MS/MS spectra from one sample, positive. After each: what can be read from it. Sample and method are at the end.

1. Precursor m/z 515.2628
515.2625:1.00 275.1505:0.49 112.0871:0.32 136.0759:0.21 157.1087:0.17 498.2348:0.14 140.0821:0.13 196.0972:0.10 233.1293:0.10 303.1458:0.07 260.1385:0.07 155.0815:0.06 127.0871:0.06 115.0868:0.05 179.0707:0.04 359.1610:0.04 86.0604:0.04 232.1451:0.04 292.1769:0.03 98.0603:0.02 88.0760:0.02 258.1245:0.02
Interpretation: Likely formula C25H34N6O6 ([M+H]+, ion C25H35N6O6+). Class: Polypeptides. Retention time: 3.2 min.
Chance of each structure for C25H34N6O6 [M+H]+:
  COC(=O)C(Cc1ccc(O)cc1)NC(=O)C(Cc1ccc(O)cc1)NC(=O)C(N)CCCN=C(N)N (in silico), p=10%
  not listed, p=90%

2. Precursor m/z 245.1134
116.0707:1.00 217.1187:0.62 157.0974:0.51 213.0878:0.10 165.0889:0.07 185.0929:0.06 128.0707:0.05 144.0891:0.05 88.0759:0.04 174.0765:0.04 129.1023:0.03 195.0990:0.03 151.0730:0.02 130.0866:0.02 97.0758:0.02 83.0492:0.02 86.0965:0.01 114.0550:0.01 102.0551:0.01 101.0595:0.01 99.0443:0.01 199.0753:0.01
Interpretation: Likely formula C10H16N2O5 ([M+H]+, ion C10H17N2O5+). Class: Carboxylic acids and derivatives. Retention time: 2.2 min.
Chance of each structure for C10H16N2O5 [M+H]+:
  COC(=O)CN1CCN(CC(=O)OC)C(=O)C1, p=46%
  not listed, p=54%

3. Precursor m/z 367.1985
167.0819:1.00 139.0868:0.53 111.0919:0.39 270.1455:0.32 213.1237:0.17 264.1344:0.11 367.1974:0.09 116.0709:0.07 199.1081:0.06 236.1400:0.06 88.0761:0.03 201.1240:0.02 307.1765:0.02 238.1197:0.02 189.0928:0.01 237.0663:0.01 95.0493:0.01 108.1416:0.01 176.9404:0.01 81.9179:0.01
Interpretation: Likely formula C17H26N4O5 ([M+H]+, ion C17H27N4O5+). Class: Carboxylic acids and derivatives. Retention time: 2.1 min.

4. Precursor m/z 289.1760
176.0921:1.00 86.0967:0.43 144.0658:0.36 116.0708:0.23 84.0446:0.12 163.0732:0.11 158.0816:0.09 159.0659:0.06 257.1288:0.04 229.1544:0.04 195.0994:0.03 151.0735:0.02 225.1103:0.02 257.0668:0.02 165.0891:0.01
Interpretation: Likely formula C13H24N2O5 ([M+H]+, ion C13H25N2O5+). Class: Carboxylic acids and derivatives. Retention time: 3.7 min.

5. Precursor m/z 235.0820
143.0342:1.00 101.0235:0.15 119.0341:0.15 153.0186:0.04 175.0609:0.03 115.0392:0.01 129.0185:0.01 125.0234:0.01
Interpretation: Likely formula C9H14O7 ([M+H]+, ion C9H15O7+). Class: Carboxylic acids and derivatives. Retention time: 3.7 min.
Chance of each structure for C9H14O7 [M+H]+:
  Trimethyl citrate, COC(=O)CC(O)(CC(=O)OC)C(=O)OC, p=30%
  3-ethoxycarbonyl-3-hydroxy-5-methoxy-5-oxopentanoic acid, CCOC(=O)C(O)(CC(=O)O)CC(=O)OC, p=5%
  not listed, p=65%

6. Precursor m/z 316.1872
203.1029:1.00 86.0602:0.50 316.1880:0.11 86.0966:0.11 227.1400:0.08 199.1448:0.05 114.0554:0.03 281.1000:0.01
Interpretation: Likely formula C14H25N3O5 ([M+H]+, ion C14H26N3O5+). Class: Carboxylic acids and derivatives. Retention time: 2.4 min.

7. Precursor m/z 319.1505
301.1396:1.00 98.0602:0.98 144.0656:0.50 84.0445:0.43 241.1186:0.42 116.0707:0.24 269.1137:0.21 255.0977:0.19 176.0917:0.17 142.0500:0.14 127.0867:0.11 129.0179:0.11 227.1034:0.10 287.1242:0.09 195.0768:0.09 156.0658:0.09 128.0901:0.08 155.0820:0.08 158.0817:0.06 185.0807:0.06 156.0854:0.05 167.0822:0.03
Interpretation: Likely formula C13H22N2O7 ([M+H]+, ion C13H23N2O7+). Class: Carboxylic acids and derivatives. Retention time: 3.0 min.
Chance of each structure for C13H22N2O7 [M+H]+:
  COC(=O)CCC(N)C(=O)NC(CCC(=O)OC)C(=O)OC, p=27%
  COC(=O)CCC(NC(=O)CCC(N)C(=O)OC)C(=O)OC, p=6%
  not listed, p=67%

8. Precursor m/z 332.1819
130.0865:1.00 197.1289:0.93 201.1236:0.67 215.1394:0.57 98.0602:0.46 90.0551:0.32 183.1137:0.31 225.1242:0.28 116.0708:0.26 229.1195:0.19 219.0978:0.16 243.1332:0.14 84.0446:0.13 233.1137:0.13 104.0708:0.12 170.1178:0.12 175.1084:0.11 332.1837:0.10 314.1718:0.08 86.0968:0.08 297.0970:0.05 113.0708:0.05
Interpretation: Likely formula C14H25N3O6 ([M+H]+, ion C14H26N3O6+). Retention time: 2.5 min.

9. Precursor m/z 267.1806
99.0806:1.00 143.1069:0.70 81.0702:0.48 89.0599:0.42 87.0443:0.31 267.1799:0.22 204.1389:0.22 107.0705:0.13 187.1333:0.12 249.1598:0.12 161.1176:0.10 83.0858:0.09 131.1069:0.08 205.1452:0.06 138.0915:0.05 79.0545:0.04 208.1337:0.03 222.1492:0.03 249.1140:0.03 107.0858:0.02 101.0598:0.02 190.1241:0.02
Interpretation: Likely formula C12H26O6 ([M+H]+, ion C12H27O6+). Class: Organooxygen compounds. Retention time: 3.7 min.

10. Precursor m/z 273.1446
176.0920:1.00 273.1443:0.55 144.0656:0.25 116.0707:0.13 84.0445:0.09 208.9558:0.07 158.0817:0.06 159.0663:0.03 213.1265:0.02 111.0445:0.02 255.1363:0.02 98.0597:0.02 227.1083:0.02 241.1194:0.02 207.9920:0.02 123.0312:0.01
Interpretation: Likely formula C12H20N2O5 ([M+H]+, ion C12H21N2O5+). Class: Carboxylic acids and derivatives. Retention time: 2.3 min.
Chance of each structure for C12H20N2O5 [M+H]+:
  COC(=O)CCC(NC(=O)C1CCCN1)C(=O)OC (in silico), p=18%
  not listed, p=82%

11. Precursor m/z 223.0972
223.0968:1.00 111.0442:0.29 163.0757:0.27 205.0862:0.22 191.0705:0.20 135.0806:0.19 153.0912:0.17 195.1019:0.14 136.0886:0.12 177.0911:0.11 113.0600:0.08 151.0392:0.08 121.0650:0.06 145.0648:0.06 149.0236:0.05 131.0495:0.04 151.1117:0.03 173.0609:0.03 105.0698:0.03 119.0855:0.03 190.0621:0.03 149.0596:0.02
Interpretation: Likely formula C12H14O4 ([M+H]+, ion C12H15O4+). Retention time: 3.8 min.

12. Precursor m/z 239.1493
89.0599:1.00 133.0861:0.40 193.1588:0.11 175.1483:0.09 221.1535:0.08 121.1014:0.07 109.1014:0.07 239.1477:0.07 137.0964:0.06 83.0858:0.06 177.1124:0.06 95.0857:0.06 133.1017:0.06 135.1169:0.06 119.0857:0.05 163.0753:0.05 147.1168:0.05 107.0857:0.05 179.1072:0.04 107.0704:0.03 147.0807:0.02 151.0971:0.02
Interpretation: Composition C10H23O6+; not identified further. Class: Organooxygen compounds. May be an in-source fragment. Retention time: 2.5 min.

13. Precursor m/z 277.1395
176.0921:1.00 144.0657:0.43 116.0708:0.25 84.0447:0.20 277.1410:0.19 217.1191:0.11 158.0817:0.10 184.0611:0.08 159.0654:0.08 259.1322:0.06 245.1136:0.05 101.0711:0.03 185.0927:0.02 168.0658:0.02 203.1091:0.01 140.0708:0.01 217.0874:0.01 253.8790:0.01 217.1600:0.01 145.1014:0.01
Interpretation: Likely formula C11H20N2O6 ([M+H]+, ion C11H21N2O6+). Class: Carboxylic acids and derivatives. Retention time: 2.0 min.
Chance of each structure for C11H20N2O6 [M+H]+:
  COC(=O)CCC(NC(=O)C(N)C(C)O)C(=O)OC (in silico), p=13%
  not listed, p=87%

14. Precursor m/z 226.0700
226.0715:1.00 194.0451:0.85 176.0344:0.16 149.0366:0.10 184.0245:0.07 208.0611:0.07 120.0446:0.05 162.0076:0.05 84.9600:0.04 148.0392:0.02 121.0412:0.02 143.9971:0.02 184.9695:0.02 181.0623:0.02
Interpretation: Likely formula C10H11NO5 ([M+H]+, ion C10H12NO5+). Retention time: 2.9 min.

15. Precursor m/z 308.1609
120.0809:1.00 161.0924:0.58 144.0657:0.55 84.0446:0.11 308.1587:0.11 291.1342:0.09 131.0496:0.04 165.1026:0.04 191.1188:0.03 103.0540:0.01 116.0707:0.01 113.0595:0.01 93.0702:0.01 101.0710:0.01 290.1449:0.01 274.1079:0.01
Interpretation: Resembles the [M+H]+ spectrum of Phe-Gln (NC(=O)CCC(NC(=O)C(N)Cc1ccccc1)C(=O)O, m/z 294.1448); the precursor differs by +CH2. Likely C15H21N3O4, observed as [M+H]+. Suggests one more CH2 (methylated form or homolog). The scaffold is a hypothesis. Retention time: 3.0 min.

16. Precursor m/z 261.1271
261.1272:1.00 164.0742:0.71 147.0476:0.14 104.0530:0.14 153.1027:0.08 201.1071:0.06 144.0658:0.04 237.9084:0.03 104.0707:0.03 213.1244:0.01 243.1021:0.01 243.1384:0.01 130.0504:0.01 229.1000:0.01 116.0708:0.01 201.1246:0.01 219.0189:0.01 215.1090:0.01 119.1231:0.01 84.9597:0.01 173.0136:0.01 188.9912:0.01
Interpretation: Likely formula C11H20N2O3S ([M+H]+, ion C11H21N2O3S+). Class: Carboxylic acids and derivatives. Retention time: 2.9 min.
Chance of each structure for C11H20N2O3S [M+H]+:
  COC(=O)C(CCSC)NC(=O)C1CCCN1 (in silico), p=22%
  not listed, p=78%

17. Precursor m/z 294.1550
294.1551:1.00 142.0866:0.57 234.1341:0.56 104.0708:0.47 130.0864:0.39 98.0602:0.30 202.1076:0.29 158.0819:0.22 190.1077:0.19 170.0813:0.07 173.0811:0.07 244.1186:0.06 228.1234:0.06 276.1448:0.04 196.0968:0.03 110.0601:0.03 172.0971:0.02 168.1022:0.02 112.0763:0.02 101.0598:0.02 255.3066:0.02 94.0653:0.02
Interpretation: Composition C12H24NO7+; not identified further. Class: Carboxylic acids and derivatives. Retention time: 1.9 min.

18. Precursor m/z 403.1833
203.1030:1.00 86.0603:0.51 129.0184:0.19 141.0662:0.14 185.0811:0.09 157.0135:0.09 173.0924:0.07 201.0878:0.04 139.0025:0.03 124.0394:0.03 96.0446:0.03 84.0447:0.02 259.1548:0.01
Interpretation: Likely formula C16H26N4O8 ([M+H]+, ion C16H27N4O8+). Class: Carboxylic acids and derivatives. Retention time: 1.8 min.

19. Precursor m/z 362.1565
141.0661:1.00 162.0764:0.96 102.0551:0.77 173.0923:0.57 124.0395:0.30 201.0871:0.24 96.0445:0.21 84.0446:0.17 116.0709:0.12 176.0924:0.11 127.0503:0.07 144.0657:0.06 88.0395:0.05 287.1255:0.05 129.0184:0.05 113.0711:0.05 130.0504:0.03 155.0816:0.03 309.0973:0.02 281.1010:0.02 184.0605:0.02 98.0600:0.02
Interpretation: Likely formula C14H23N3O8 ([M+H]+, ion C14H24N3O8+). Retention time: 2.7 min.

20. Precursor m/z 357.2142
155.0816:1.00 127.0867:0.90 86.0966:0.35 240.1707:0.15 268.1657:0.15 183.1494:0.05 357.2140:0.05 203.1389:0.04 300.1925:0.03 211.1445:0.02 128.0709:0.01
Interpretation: Likely formula C16H28N4O5 ([M+H]+, ion C16H29N4O5+). Class: Polypeptides. Retention time: 3.0 min.
Chance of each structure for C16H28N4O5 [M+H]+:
  CC(C)CC(NC(=O)C1CCCN1C(=O)CN)C(=O)NC(C)C(=O)O (in silico), p=8%
  CCC(C)C(NC(=O)C1CCCN1C(=O)CN)C(=O)NC(C)C(=O)O (in silico), p=3%
  not listed, p=89%

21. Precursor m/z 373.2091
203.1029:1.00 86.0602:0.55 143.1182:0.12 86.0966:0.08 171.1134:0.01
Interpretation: Likely formula C16H28N4O6 ([M+H]+, ion C16H29N4O6+). Class: Carboxylic acids and derivatives. Retention time: 2.8 min.

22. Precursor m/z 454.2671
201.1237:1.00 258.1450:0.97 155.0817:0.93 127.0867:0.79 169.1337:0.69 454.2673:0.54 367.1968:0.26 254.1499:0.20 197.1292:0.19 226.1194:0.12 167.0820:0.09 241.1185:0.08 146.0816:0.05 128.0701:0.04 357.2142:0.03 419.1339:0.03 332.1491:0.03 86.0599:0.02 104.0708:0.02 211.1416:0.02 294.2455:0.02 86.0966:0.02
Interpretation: Likely formula C21H35N5O6 ([M+H]+, ion C21H36N5O6+). Retention time: 3.0 min.

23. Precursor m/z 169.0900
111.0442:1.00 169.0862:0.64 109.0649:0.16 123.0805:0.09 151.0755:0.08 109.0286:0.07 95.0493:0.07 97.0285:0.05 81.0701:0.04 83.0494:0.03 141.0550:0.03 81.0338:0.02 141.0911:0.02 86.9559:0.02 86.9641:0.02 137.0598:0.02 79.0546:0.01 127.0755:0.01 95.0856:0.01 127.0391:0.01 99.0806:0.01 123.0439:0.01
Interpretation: Not annotated. Retention time: 3.2 min.

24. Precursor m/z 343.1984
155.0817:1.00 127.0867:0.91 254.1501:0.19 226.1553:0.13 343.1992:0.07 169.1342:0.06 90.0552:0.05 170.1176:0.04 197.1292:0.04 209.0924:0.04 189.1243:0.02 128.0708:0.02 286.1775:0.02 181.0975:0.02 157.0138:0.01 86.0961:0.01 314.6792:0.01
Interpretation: Likely formula C15H26N4O5 ([M+H]+, ion C15H27N4O5+). Class: Polypeptides. Retention time: 2.2 min.
Chance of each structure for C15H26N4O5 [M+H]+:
  CC(C)CC(NC(=O)C1CCCN1C(=O)CN)C(=O)NCC(=O)O (in silico), p=11%
  not listed, p=89%

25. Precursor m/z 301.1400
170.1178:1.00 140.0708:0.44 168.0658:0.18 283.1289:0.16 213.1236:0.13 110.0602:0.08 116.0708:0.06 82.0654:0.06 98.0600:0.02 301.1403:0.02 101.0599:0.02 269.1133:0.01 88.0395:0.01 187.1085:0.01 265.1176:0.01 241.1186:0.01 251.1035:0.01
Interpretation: Composition C13H21N2O6+; not identified further. Retention time: 3.0 min.

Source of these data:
Source given for the study: environmental samples
Instrument: Q Exactive
Sample: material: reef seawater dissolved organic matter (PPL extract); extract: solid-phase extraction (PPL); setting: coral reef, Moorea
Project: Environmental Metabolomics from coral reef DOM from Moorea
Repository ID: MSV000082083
